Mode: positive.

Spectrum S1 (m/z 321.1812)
321.1808/100 C17H25N2O4+ (precursor),168.1018/95 C9H14NO2+ loss of C8H11NO2
303.1703/79 C17H23N2O3+ loss of H2O,196.0969/54 C10H14NO3+ loss of C7H11NO
150.0914/50 C9H12NO+ loss of C8H13NO3,178.0868/45 C10H12NO2+ loss of C7H13NO2
293.1864/35 C16H25N2O3+ loss of CO,126.0909/28 C7H12NO+ loss of C10H13NO3
275.1760/28 C16H23N2O2+ loss of CH2O2,136.0762/24 C8H10NO+ loss of C9H15NO3
108.0807/20 C7H10N+,304.1736/16
83.0860/11 C6H11+,233.1641/8 C14H21N2O+ loss of C3H4O3
-> Ion formula C17H25N2O4+; adduct and structure open. (p = 1.00). Retention time: 3.3 min.

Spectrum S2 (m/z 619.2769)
575.2861/100 C32H39N4O6+ loss of CO2,576.2909/41
287.1401/34 C16H19N2O3+,435.2121/22 C22H31N2O7+ loss of C11H8N2O
434.2123/21 C30H28NO2+ loss of C3H11N3O6,289.1539/19 C16H21N2O3+
148.0757/18 C9H10NO+,619.2755/17 C33H39N4O8+ (precursor)
140.0710/17 C7H10NO2+,288.1461/15
122.0605/14 C7H8NO+,402.1838/14 C26H26O4+•
601.2753/13,577.2987/11
-> C33H39N4O8+; most likely C33H38N4O8 as [M+H]+. No structure assigned. (p = 0.95). Retention time: 3.7 min.
Ranked candidates for C33H38N4O8 [M+H]+: C=CC1=C(C)C(Cc2[nH]c(C3c4[nH]c(CC5NC(=O)C(C)=C5CCO)c(C)c4C(=O)C3C(=O)O)c(CCC(=O)O)c2C)NC1=O (in silico) 0.16; none of these 0.84

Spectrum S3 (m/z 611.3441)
611.3452/100 C33H47N4O7+ (precursor),468.2497/99 C26H34N3O5+ loss of C7H13NO2
593.3318/64 C33H45N4O6+ loss of H2O,344.1735/53 C19H24N2O4+•
469.2537/36,594.3392/21 C33H46N4O6+•
343.1644/21 C19H23N2O4+,285.1623/18
301.1554/12 C17H21N2O3+,194.0824/11
345.1766/8,329.1543/8 C23H21O2+
591.3162/6,269.1288/6 C16H17N2O2+
-> C33H47N4O7+; most likely C33H46N4O7 as [M+H]+. No structure assigned. (p = 0.96). Retention time: 3.3 min.
Ranked candidates for C33H46N4O7 [M+H]+: CCC1C(C=C2NC(Cc3[nH]c(CC4NC(=O)C(C(C)O)=C4C)c(C)c3CCC(=O)O)=C(CCC(=O)O)C2C)NC(=O)C1C 0.06; CC=C1C(O)NC(Cc2[nH]c(C=c3[nH]c(=C(O)C4NC(=O)C(C)C4CC)c(C)c3CCC(=O)O)c(CCC(=O)O)c2C)C1C 0.06; none of these 0.88

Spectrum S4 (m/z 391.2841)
373.2743/100 C24H37O3+ loss of H2O,355.2631/77 C24H35O2+ loss of 2 H2O
391.2834/37 C24H39O4+ (precursor),327.2684/28 C23H35O+ loss of CH2O2 + H2O
374.2759/19,337.2516/18 C24H33O+ loss of 3 H2O
309.2576/16 C23H33+ loss of CH6O4,356.2668/13
215.1799/8 C16H23+ loss of C8H16O4,161.1330/8 C12H17+
328.2736/7,147.1159/6
199.1473/6 C15H19+ loss of C9H20O4,389.2677/6
-> Ion formula C24H39O4+; adduct and structure open. (p = 1.00). Retention time: 4.8 min.

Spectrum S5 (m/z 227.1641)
209.1534/100 C13H21O2+ loss of H2O,227.1646/65 C13H23O3+ (precursor)
127.1123/45 C8H15O+ loss of C5H8O2,151.1118/30 C10H15O+ loss of C3H8O2
109.1007/25 C8H13+ loss of C5H10O3,191.1422/17
123.0810/15 C8H11O+ loss of C5H12O2,125.0958/15 C8H13O+ loss of C5H10O2
99.0443/10 C5H7O2+ loss of C8H16O,127.0766/10
167.1437/10 C11H19O+ loss of C2H4O2,210.1559/9
133.1019/9 C10H13+ loss of C3H10O3,169.1208/8
-> C13H23O3+; most likely C13H22O3 as [M+H]+. No structure assigned. (p = 0.89). Retention time: 2.8 min.
Ranked candidates for C13H22O3 [M+H]+: 6,6-dimethyl-2,5,10-undecanetrione, CC(=O)CCCC(C)(C)C(=O)CCC(C)=O 0.19; none of these 0.81

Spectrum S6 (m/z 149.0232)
149.0220/100 C8H5O3+ (precursor),105.0338/68 C7H5O+ loss of CO2
106.0455/5,121.0349/5
77.0256/4,111.0447/4
121.0143/3,77.0393/3 C6H5+ loss of C2O3
121.1020/3
-> Ion formula C8H5O3+; adduct and structure open. (p = 0.91). Retention time: 4.5 min.

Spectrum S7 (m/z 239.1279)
163.0753/100 C10H11O2+ loss of C3H8O2,105.0334/32 C7H5O+ loss of C6H14O3
117.0909/12 C6H13O2+ loss of C7H6O2,164.0782/10
-> C13H19O4+; most likely C13H18O4 as [M+H]+. No structure assigned. (p = 1.00). Retention time: 4.0 min.
Ranked candidates for C13H18O4 [M+H]+: 1-(2-hydroxypropoxy)propan-2-yl benzoate, CC(O)COCC(C)OC(=O)c1ccccc1 0.30; 3-(3-hydroxypropoxy)propyl benzoate, O=C(OCCCOCCCO)c1ccccc1 0.12; 2-(2-hydroxypropoxy)propyl benzoate, CC(O)COC(C)COC(=O)c1ccccc1 0.06; 1-(1-hydroxypropan-2-yloxy)propan-2-yl benzoate, CC(CO)OCC(C)OC(=O)c1ccccc1 0.06; 2-(1-hydroxypropan-2-yloxy)propyl benzoate, CC(CO)OC(C)COC(=O)c1ccccc1 0.03; none of these 0.43

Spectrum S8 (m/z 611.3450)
611.3444/100 C33H47N4O7+ (precursor),468.2502/50 C26H34N3O5+ loss of C7H13NO2
593.3313/38 C33H45N4O6+ loss of H2O,344.1707/26 C16H26NO7+
343.1663/15 C19H23N2O4+,594.3409/14 C33H46N4O6+•
469.2534/13,345.1784/6
285.1635/5 C22H21+,591.3171/5
295.1530/5,609.3260/4
211.1233/4 C14H15N2+,194.0807/4 C10H12NO3+
-> C33H47N4O7+; most likely C33H46N4O7 as [M+H]+. No structure assigned. (p = 0.95). Retention time: 3.4 min.
Ranked candidates for C33H46N4O7 [M+H]+: CCC1C(C=C2NC(Cc3[nH]c(CC4NC(=O)C(C(C)O)=C4C)c(C)c3CCC(=O)O)=C(CCC(=O)O)C2C)NC(=O)C1C 0.06; CC=C1C(O)NC(Cc2[nH]c(C=c3[nH]c(=C(O)C4NC(=O)C(C)C4CC)c(C)c3CCC(=O)O)c(CCC(=O)O)c2C)C1C 0.06; none of these 0.88

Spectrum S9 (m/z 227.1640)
209.1528/100 C13H21O2+ loss of H2O,127.1113/70 C8H15O+ loss of C5H8O2
151.1117/54 C10H15O+ loss of C3H8O2,109.1006/46 C8H13+ loss of C5H10O3
227.1644/45 C13H23O3+ (precursor),191.1440/25 C13H19O+ loss of 2 H2O
127.0734/18,149.1331/16 C11H17+ loss of C2H6O3
123.0803/16 C8H11O+ loss of C5H12O2,173.1322/12 C13H17+ loss of 3 H2O
99.0433/12 C5H7O2+ loss of C8H16O,133.0979/12
167.1443/12,169.1232/11 C10H17O2+ loss of C3H6O
-> Ion formula C13H23O3+; adduct and structure open. (p = 1.00). Retention time: 2.8 min.

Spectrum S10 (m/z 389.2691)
371.2586/100 C24H35O3+ loss of H2O,325.2526/37 C23H33O+ loss of CH2O2 + H2O
372.2614/26,353.2468/18 C24H33O2+ loss of 2 H2O
147.1171/12 C11H15+,373.2726/10
326.2570/8,389.2680/8 C24H37O4+ (precursor)
355.2614/7,145.1007/7 C11H13+
213.1624/6,199.1488/5 C15H19+ loss of C9H18O4
307.2438/5 C23H31+ loss of CH6O4,309.2582/5 C23H33+ loss of CH4O4
-> Ion formula C24H37O4+; adduct and structure open. (p = 1.00). Retention time: 5.0 min.

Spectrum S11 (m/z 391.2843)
373.2736/100 C24H37O3+ loss of H2O,355.2632/60 C24H35O2+ loss of 2 H2O
327.2684/36 C23H35O+ loss of CH2O2 + H2O,391.2833/27 C24H39O4+ (precursor)
374.2782/21,309.2574/17 C23H33+ loss of CH6O4
337.2545/17,356.2648/16
215.1786/13 C16H23+ loss of C8H16O4,161.1328/11 C12H17+
201.1635/9 C15H21+ loss of C9H18O4,199.1478/9 C15H19+ loss of C9H20O4
147.1164/8 C11H15+,328.2721/8
-> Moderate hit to 12-Ketolithocholic acid, CC(CCC(=O)O)C1CCC2C3CCC4CC(O)CCC4(C)C3CC(=O)C12C; C24H38O4 as [M+H]+. The formula is firmer than the structure. Retention time: 4.7 min.

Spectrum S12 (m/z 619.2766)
575.2881/100 C32H39N4O6+ loss of CO2,287.1392/55 C16H19N2O3+
576.2898/41,619.2760/35 C33H39N4O8+ (precursor)
289.1547/34 C16H21N2O3+,140.0695/23 C5H8N4O+•
434.2073/22 C25H28N3O4+ loss of C8H11NO4,601.2679/18 C33H37N4O7+ loss of H2O
148.0758/18 C9H10NO+,435.2142/16 C22H31N2O7+ loss of C11H8N2O
288.1426/12,461.1933/12 C23H29N2O8+ loss of C10H10N2
602.2789/9,401.1730/8
-> C33H39N4O8+; most likely C33H38N4O8 as [M+H]+. No structure assigned. (p = 0.97). Retention time: 3.7 min.
Ranked candidates for C33H38N4O8 [M+H]+: C=CC1=C(C)C(Cc2[nH]c(C3c4[nH]c(CC5NC(=O)C(C)=C5CCO)c(C)c4C(=O)C3C(=O)O)c(CCC(=O)O)c2C)NC1=O (in silico) 0.16; none of these 0.84

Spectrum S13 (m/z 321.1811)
321.1807/100 C17H25N2O4+ (precursor),168.1022/92 C9H14NO2+ loss of C8H11NO2
303.1710/79 C17H23N2O3+ loss of H2O,196.0963/45 C10H14NO3+ loss of C7H11NO
150.0912/44 C9H12NO+ loss of C8H13NO3,178.0865/39 C10H12NO2+ loss of C7H13NO2
293.1862/34 C16H25N2O3+ loss of CO,136.0757/31 C8H10NO+ loss of C9H15NO3
126.0917/29 C7H12NO+ loss of C10H13NO3,275.1740/25
108.0807/18 C7H10N+,304.1729/13
83.0852/9 C6H11+,169.1082/7
-> Ion formula C17H25N2O4+; adduct and structure open. (p = 1.00). Retention time: 3.3 min.

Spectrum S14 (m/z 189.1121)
189.1115/100 C9H17O4+ (precursor),171.1017/27 C9H15O3+ loss of H2O
125.0957/21 C8H13O+ loss of CH2O2 + H2O,97.1012/9 C7H13+ loss of C2H4O4
83.0854/7 C6H11+ loss of C3H6O4,153.0904/4 C9H13O2+ loss of 2 H2O
107.0859/3 C8H11+ loss of CH6O4,143.1041/3
128.1351/3,176.0516/2
133.0245/2,175.0907/2
135.0833/2,174.0525/2
-> [M+H]+ of Azelaic acid (C9H16O4); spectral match. O=C(O)CCCCCCCC(=O)O. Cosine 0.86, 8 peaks. Retention time: 3.0 min.

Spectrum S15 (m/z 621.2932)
603.2830/100 C33H39N4O7+ loss of H2O,339.1335/96 C19H19N2O4+
452.2193/95 C25H30N3O5+ loss of C8H11NO3,577.3013/88 C32H41N4O6+ loss of CO2
621.2927/87 C33H41N4O8+ (precursor),311.1387/75 C18H19N2O3+
604.2886/46,313.1544/46 C18H21N2O3+
279.1116/43 C17H15N2O2+,164.0708/43 C9H10NO2+
337.1184/38 C19H17N2O4+,578.3047/36
462.2033/32 C26H28N3O5+ loss of C7H13NO3,312.1438/32
-> C33H41N4O8+; most likely C33H40N4O8 as [M+H]+. No structure assigned. (p = 0.97). Retention time: 3.3 min.

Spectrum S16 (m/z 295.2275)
277.2160/100 C18H29O2+ loss of H2O,125.0947/35
99.0810/31 C6H11O+ loss of C12H20O2,278.2208/24
295.2289/23 C18H31O3+ (precursor),171.1011/20 C9H15O3+ loss of C9H16
81.0696/18 C6H9+,151.1085/18
259.2036/12,163.1125/12 C11H15O+ loss of C7H16O2
179.1417/11,147.1150/11
97.1014/10 C7H13+ loss of C11H18O3,126.1004/10
-> Ion formula C18H31O3+; adduct and structure open. (p = 1.00). Retention time: 4.9 min.

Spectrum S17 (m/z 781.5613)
391.2842/100 C24H39O4+,373.2747/53 C24H37O3+
355.2637/41 C24H35O2+,309.2578/36 C23H33+
392.2888/25,374.2776/13
337.2532/11 C24H33O+,356.2673/10
310.2623/7,393.2901/7
721.3033/5,145.1011/4 C11H13+
-> Ion formula C48H77O8+; adduct and structure open. (p = 1.00). Retention time: 5.0 min.

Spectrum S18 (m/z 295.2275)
277.2168/100 C18H29O2+ loss of H2O,295.2279/55 C18H31O3+ (precursor)
278.2238/21 C18H30O2+•,125.0965/21 C8H13O+ loss of C10H18O2
99.0811/16 C6H11O+ loss of C12H20O2,249.2218/13 C17H29O+ loss of CH2O2
163.1137/12,189.1121/11
161.1297/11,121.1001/10
179.1425/10 C12H19O+ loss of C6H12O2,85.1016/10 C6H13+
81.0711/10,259.2087/9
-> Ion formula C18H31O3+; adduct and structure open. (p = 1.00). Retention time: 4.0 min.

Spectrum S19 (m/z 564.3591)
564.3587/100 C24H54NO13+ (precursor),547.3334/70 C24H51O13+ loss of NH3
89.0602/43 C4H9O2+ (*CCOCCO),133.0864/37 C6H13O3+ (*CCOCCOCCO)
177.1123/19 C8H17O4+ (*CCOCCOCCOCCO),337.1045/16
548.3344/12,365.1374/6
549.3332/5,87.0442/5 C4H7O2+
181.0518/5,307.1520/4
249.1089/3,516.2158/3
-> Best structure, with high confidence: dodecaethylene glycol, OCCOCCOCCOCCOCCOCCOCCOCCOCCOCCOCCOCCO (C24H50O13, [M+NH4]+). (p = 0.92). Retention time: 2.7 min.
Ranked candidates for C24H50O13 [M+NH4]+: dodecaethylene glycol, OCCOCCOCCOCCOCCOCCOCCOCCOCCOCCOCCOCCO 0.92; none of these 0.08

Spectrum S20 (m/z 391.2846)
373.2739/100 C24H37O3+ loss of H2O,355.2635/90 C24H35O2+ loss of 2 H2O
309.2575/62 C23H33+ loss of CH6O4,391.2848/27 C24H39O4+ (precursor)
374.2771/23,337.2532/20 C24H33O+ loss of 3 H2O
356.2669/19,145.1009/18 C11H13+
310.2610/12,215.1791/7 C16H23+ loss of C8H16O4
199.1481/7 C15H19+ loss of C9H20O4,213.1637/5 C16H21+ loss of C8H18O4
201.1636/5 C15H21+ loss of C9H18O4,149.1335/5 C11H17+
-> Putatively 12-Ketolithocholic acid (C24H38O4, [M+H]+): CC(CCC(=O)O)C1CCC2C3CCC4CC(O)CCC4(C)C3CC(=O)C12C. Retention time: 4.9 min.

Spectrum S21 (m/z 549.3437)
549.3455/100 C32H45N4O4+ (precursor),301.1919/40 C18H25N2O2+
424.2612/30,426.2746/27 C25H36N3O3+ loss of C7H9NO
300.1837/12 C18H24N2O2+•,425.2639/10
427.2790/9,302.1949/8
331.0641/6,241.1700/4 C16H21N2+
166.0857/4 C9H12NO2+,227.1569/4
299.1751/4 C18H23N2O2+,215.0257/3
-> C32H45N4O4+; most likely C32H44N4O4 as [M+H]+. No structure assigned. Likely class: Tetrapyrroles and derivatives. (p = 0.93). Retention time: 3.9 min.

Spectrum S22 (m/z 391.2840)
373.2733/100 C24H37O3+ loss of H2O,355.2625/92 C24H35O2+ loss of 2 H2O
309.2576/64 C23H33+ loss of CH6O4,391.2833/27 C24H39O4+ (precursor)
337.2522/23 C24H33O+ loss of 3 H2O,374.2770/23
356.2664/22,145.1012/18 C11H13+
310.2615/15,215.1794/11 C16H23+ loss of C8H16O4
199.1487/7 C15H19+ loss of C9H20O4,149.1320/7 C11H17+
213.1642/7 C16H21+ loss of C8H18O4,201.1635/7 C15H21+ loss of C9H18O4
-> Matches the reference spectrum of 12-Ketolithocholic acid. Formula C24H38O4, ion [M+H]+, structure C1CC2C(CC(=O)C3(C)C(C(C)CCC(=O)O)CCC23)C2(C)CCC(O)CC12. Retention time: 4.9 min.

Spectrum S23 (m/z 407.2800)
389.2675/100 C24H37O4+ loss of H2O,353.2469/69 C24H33O2+ loss of 3 H2O
371.2597/69 C24H35O3+ loss of 2 H2O,407.2786/56 C24H39O5+ (precursor)
325.2541/55 C23H33O+ loss of CH6O4,343.2626/36 C23H35O2+ loss of CH2O2 + H2O
390.2752/24 C24H38O4+•,213.1634/20 C16H21+ loss of C8H18O5
326.2557/20,335.2530/20
354.2463/18,307.2351/16
405.2718/15,405.2037/15
-> Ion formula C24H39O5+; adduct and structure open. (p = 0.99). Retention time: 3.7 min.

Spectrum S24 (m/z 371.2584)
371.2578/100 C24H35O3+ (precursor),325.2543/91 C23H33O+ loss of CH2O2
353.2466/39 C24H33O2+ loss of H2O,147.1166/25 C11H15+
171.1165/15 C13H15+,335.2325/15
307.2395/14,243.1363/13
131.0868/12,119.0826/12
369.2666/11,199.1534/11
259.1719/11,337.2502/10
-> Ion formula C24H35O3+; adduct and structure open. (p = 1.00). Retention time: 5.0 min.

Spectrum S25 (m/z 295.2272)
277.2170/100 C18H29O2+ loss of H2O,189.1143/67
125.0952/32 C8H13O+ loss of C10H18O2,278.2206/25
121.1010/19 C9H13+ loss of C9H18O3,81.0697/19 C6H9+
159.1149/17,171.1066/15
105.0705/15 C8H9+ loss of C10H22O3,99.0763/14
109.1009/13 C8H13+ loss of C10H18O3,135.0823/13
249.2331/12,107.0840/12
-> Ion formula C18H31O3+; adduct and structure open. (p = 1.00). Retention time: 4.9 min.

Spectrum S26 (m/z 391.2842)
355.2636/100 C24H35O2+ loss of 2 H2O,373.2746/91 C24H37O3+ loss of H2O
309.2575/70 C23H33+ loss of CH6O4,391.2839/27 C24H39O4+ (precursor)
356.2677/25,374.2777/25
337.2525/24 C24H33O+ loss of 3 H2O,145.1011/22 C11H13+
310.2625/16,215.1783/13
149.1328/10 C11H17+,199.1476/9 C15H19+ loss of C9H20O4
327.2714/8,201.1635/8 C15H21+ loss of C9H18O4
-> Tentative: 12-Ketolithocholic acid (C24H38O4, [M+H]+), CC(CCC(=O)O)C1CCC2C3CCC4CC(O)CCC4(C)C3CC(=O)C12C, or a close isomer. Retention time: 5.0 min.

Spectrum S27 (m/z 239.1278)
163.0753/100 C10H11O2+ loss of C3H8O2,105.0334/31 C7H5O+ loss of C6H14O3
117.0908/13 C6H13O2+ loss of C7H6O2,164.0788/10
-> C13H19O4+; most likely C13H18O4 as [M+H]+. No structure assigned. (p = 1.00). Retention time: 4.0 min.
Ranked candidates for C13H18O4 [M+H]+: 1-(2-hydroxypropoxy)propan-2-yl benzoate, CC(O)COCC(C)OC(=O)c1ccccc1 0.30; 3-(3-hydroxypropoxy)propyl benzoate, O=C(OCCCOCCCO)c1ccccc1 0.12; 2-(2-hydroxypropoxy)propyl benzoate, CC(O)COC(C)COC(=O)c1ccccc1 0.06; 1-(1-hydroxypropan-2-yloxy)propan-2-yl benzoate, CC(CO)OCC(C)OC(=O)c1ccccc1 0.06; 2-(1-hydroxypropan-2-yloxy)propyl benzoate, CC(CO)OC(C)COC(=O)c1ccccc1 0.03; none of these 0.43

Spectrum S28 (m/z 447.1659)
149.0599/100 C9H9O2+,149.0235/47 C8H5O3+
89.0592/28 C4H9O2+,193.0860/17 C11H13O3+
150.0635/14,105.0325/9
341.1017/7 C19H17O6+ loss of C4H10O3,237.0797/7
429.2491/4
-> C23H27O9+; most likely C23H26O9 as [M+H]+. No structure assigned. (p = 0.94). Retention time: 4.4 min.
Ranked candidates for C23H26O9 [M+H]+: O=C(OCCOCCOC(=O)c1ccccc1C(=O)OCCOCCO)c1ccccc1 (in silico) 0.22; none of these 0.78

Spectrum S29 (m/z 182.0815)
164.0715/100 C9H10NO2+ loss of H2O,136.0766/32 C8H10NO+ loss of CH2O2
137.0799/29,113.9620/26
160.0712/24,182.0797/19 C9H12NO3+ (precursor)
123.0797/19 C8H11O+ loss of CHNO2,141.9566/17
122.0581/14,165.0930/14
99.0372/10,159.9604/10
163.1126/10,132.9560/9
-> C9H12NO3+; most likely C9H11NO3 as [M+H]+. No structure assigned. (p = 0.92). Retention time: 2.9 min.
Ranked candidates for C9H11NO3 [M+H]+: Adrenalone, CNCC(=O)c1ccc(O)c(O)c1 0.15; 2-(3-ethenyl-2-oxopyrrolidin-1-yl)prop-2-enoic acid, C=CC1CCN(C(=C)C(=O)O)C1=O 0.04; none of these 0.81

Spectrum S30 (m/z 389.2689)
371.2581/100 C24H35O3+ loss of H2O,325.2530/37 C23H33O+ loss of CH2O2 + H2O
372.2624/25,353.2480/18 C24H33O2+ loss of 2 H2O
147.1162/11 C11H15+,389.2697/10 C24H37O4+ (precursor)
326.2567/8,145.1010/5 C11H13+
213.1633/5 C16H21+ loss of C8H16O4,373.2685/5
335.2369/4 C24H31O+ loss of 3 H2O
-> Ion formula C24H37O4+; adduct and structure open. (p = 1.00). Retention time: 5.0 min.

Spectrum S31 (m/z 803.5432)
413.2661/100 C24H38NaO4+,414.2706/24
803.5439/13 C48H76NaO8+ (precursor),605.3996/6
431.2764/5 C24H40NaO5+
-> Ion formula C48H76NaO8+; adduct and structure open. Likely class: Steroids and steroid derivatives. (p = 1.00). Retention time: 5.0 min.

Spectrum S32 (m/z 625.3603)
593.3333/100 C33H45N4O6+ loss of CH4O,468.2496/75 C26H34N3O5+ loss of C8H15NO2
625.3615/59 C34H49N4O7+ (precursor),344.1721/40 C16H26NO7+
594.3381/33,343.1659/20 C19H23N2O4+
469.2523/15,345.1740/12
301.1535/10 C17H21N2O3+,285.1584/8
595.3463/8,180.1035/7
337.1053/6,591.3188/6 C33H43N4O6+ loss of CH6O
-> C34H49N4O7+; most likely C34H48N4O7 as [M+H]+. No structure assigned. Likely class: Tetrapyrroles and derivatives. (p = 0.90). Retention time: 3.6 min.

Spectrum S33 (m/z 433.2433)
227.1278/100 C12H19O4+,415.2337/92 C21H35O8+ loss of H2O
245.1380/63 C12H21O5+ loss of C9H16O4,397.2220/36 C21H33O7+ loss of 2 H2O
125.0970/28 C8H13O+,189.1128/21 C9H17O4+
416.2386/20,171.1017/18 C9H15O3+
246.1403/13,228.1305/11
398.2233/8,431.2372/6
83.0852/6 C6H11+,97.1004/5 C7H13+
-> Tentative composition C21H37O9+. Retention time: 4.2 min.

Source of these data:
Organism: Homo sapiens
MS platform: maXis
This injection: material: feces
Dataset: Danone fermentation study
Keywords: fecal, fermentation, fermented foods
Accession: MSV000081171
